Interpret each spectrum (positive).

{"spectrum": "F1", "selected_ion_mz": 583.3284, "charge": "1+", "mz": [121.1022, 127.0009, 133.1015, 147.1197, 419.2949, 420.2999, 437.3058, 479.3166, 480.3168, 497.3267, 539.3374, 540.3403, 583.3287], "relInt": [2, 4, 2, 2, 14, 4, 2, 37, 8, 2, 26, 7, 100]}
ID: [M+Na]+ of C32H48O8: CC(=O)OC1CC2C3(C)CCC(OC(=O)CC(=O)O)C(C)(C)C3CCC2(C)C2(C)CCC(C3(C)CCC(=O)O3)C12. Eluted at 242 s.
Candidates for C32H48O8 [M+Na]+, with the chance of each: 100% CC(=O)OC1CC2C3(C)CCC(OC(=O)CC(=O)O)C(C)(C)C3CCC2(C)C2(C)CCC(C3(C)CCC(=O)O3)C12; 0% other

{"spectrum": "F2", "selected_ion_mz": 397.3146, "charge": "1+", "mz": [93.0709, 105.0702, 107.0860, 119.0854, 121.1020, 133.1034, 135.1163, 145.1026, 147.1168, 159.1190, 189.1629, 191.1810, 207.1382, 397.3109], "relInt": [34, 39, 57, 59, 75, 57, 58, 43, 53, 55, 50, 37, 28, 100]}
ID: The ion is C27H41O2+. Eluted at 243 s.

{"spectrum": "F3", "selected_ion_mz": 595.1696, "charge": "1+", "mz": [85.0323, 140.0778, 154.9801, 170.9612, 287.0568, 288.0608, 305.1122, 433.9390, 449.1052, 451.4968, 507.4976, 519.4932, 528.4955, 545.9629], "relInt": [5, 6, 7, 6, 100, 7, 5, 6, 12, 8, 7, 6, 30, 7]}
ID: The ion is C27H31O15+. Class: Flavonoids. Eluted at 141 s.

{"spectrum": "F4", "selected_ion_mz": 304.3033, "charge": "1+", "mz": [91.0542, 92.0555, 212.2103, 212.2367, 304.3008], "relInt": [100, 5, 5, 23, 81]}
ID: [M]+ of C21H38N: Benzododecinium, CCCCCCCCCCCC[N+](C)(C)Cc1ccccc1, or an isomer much like it. Class: Benzene and substituted derivatives. Eluted at 464 s.
Candidates for C21H38N [M]+, with the chance of each: 48% Benzododecinium, CCCCCCCCCCCC[N+](C)(C)Cc1ccccc1; 52% other

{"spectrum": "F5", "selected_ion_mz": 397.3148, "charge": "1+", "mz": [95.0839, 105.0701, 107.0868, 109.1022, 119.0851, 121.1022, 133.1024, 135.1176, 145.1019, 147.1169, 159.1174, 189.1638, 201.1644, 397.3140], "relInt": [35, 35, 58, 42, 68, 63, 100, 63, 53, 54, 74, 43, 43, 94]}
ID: The ion is C27H41O2+. Eluted at 268 s.

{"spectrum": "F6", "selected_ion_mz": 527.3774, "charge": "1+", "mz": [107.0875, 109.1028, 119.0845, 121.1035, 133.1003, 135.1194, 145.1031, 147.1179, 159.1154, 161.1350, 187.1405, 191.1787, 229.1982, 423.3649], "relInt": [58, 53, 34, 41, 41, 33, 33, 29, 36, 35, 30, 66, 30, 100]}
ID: The ion is C33H51O5+. Eluted at 245 s.

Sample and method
Mass spectrometer: Maxis II HD Bruker q-TOF
Preparation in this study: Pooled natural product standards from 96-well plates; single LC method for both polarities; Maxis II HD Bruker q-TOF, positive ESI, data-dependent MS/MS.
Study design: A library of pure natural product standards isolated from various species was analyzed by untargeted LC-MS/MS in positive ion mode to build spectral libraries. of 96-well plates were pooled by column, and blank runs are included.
Run type: standard
Project: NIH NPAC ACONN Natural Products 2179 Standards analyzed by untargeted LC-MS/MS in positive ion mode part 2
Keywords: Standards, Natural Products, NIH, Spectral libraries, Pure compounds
